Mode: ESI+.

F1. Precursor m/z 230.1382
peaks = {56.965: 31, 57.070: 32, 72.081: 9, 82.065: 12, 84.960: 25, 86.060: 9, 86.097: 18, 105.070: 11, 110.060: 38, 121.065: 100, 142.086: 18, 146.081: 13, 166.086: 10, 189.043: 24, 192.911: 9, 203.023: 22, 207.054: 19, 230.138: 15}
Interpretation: Composition C11H20NO4+; not identified further. Possibly formed in the source. tR 98 s.
Peak formulas, by exact mass: m/z 57.070 C4H9+ (C7H11NO4 lost) | m/z 72.081 C4H10N+ (C7H10O4 lost) | m/z 82.065 C5H8N+ (C6H12O4 lost) | m/z 86.060 C4H8NO+ (C7H12O3 lost) | m/z 86.097 C5H12N+ (C6H8O4 lost) | m/z 105.070 C8H9+ (C3H11NO4 lost) | m/z 110.060 C6H8NO+ (C5H12O3 lost) | m/z 121.065 C8H9O+ (C3H11NO3 lost) | m/z 142.086 C7H12NO2+ (C4H8O2 lost) | m/z 146.081 C6H12NO3+ (C5H8O lost) | m/z 166.086 C9H12NO2+ (C2H8O2 lost) | m/z 230.138 C11H20NO4+ precursor

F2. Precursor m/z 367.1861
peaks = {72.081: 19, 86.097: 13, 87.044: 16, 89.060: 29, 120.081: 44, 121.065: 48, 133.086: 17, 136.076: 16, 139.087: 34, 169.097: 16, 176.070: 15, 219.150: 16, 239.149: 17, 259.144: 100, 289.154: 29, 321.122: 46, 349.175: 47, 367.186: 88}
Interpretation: Likely formula C18H26N2O6 ([M+H]+, ion C18H27N2O6+). tR 99 s.
Peak formulas, by exact mass: m/z 72.081 C4H10N+ | m/z 86.097 C5H12N+ | m/z 87.044 C4H7O2+ | m/z 89.060 C4H9O2+ | m/z 120.081 C8H10N+ | m/z 121.065 C8H9O+ | m/z 136.076 C8H10NO+ | m/z 139.087 C7H11N2O+ | m/z 169.097 C8H13N2O2+ (C10H14O4 lost) | m/z 176.070 C10H10NO2+ (C8H17NO4 lost) | m/z 219.150 C13H19N2O+ (C5H8O5 lost) | m/z 239.149 C10H23O6+ (C8H4N2 lost) | m/z 259.144 C15H19N2O2+ (C3H8O4 lost) | m/z 289.154 C16H21N2O3+ (C2H6O3 lost) | m/z 321.122 C16H19NO6+• | m/z 349.175 C18H25N2O5+ (H2O lost) | m/z 367.186 C18H27N2O6+ precursor

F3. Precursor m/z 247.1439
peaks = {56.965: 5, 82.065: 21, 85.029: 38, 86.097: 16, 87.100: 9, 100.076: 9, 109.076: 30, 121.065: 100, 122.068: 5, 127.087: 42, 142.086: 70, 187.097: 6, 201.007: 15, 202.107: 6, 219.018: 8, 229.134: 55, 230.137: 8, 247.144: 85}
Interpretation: Best ion formula, uncertain: C14H19N2O2+. tR 101 s.
Peak formulas, by exact mass: m/z 82.065 C5H8N+ (C9H11NO2 lost) | m/z 85.029 C4H5O2+ (C10H14N2 lost) | m/z 86.097 C5H12N+ (C9H7NO2 lost) | m/z 100.076 C5H10NO+ (C9H9NO lost) | m/z 109.076 C6H9N2+ (C8H10O2 lost) | m/z 121.065 C8H9O+ (C6H10N2O lost) | m/z 127.087 C6H11N2O+ (C8H8O lost) | m/z 142.086 C7H12NO2+ (C7H7N lost) | m/z 229.134 C14H17N2O+ (H2O lost) | m/z 247.144 C14H19N2O2+ precursor

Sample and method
Organism or sample type: Homo sapiens
Acquired on: Q Exactive
Study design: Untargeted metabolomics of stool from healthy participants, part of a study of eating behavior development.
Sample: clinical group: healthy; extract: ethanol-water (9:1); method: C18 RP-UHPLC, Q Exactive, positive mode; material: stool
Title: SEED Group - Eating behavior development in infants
Tags: Metabolomics
